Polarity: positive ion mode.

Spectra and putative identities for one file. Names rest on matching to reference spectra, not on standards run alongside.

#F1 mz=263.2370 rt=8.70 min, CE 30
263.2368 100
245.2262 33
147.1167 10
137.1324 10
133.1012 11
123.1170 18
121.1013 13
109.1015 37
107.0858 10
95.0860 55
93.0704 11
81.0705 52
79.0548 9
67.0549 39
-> Composition C18H31O+; not identified further. Class: Fatty Acyls.

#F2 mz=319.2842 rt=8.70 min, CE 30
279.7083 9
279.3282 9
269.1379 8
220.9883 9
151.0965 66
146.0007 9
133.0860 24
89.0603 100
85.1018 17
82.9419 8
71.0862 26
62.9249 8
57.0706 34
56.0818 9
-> [M+H]+, C18H38O4, CCCCCCCCCCCCOCCOCCOCCO, Triethylene Glycol Monododecyl Ether [level 2] Branching and double-bond position are not determined by this spectrum.

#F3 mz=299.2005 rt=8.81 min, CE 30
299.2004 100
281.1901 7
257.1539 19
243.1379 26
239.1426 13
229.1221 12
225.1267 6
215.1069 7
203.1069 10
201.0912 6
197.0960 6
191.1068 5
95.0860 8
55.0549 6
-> Composition C20H27O2+; not identified further.

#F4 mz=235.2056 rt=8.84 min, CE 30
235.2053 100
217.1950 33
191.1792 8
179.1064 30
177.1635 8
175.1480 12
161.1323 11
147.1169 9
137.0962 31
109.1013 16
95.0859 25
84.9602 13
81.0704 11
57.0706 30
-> Composition C16H27O+; not identified further.

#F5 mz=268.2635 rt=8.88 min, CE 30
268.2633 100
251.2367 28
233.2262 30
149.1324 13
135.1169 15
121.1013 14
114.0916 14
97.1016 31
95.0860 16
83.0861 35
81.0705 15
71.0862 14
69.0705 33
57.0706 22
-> Composition C17H34NO+; not identified further. Class: Fatty Acyls.
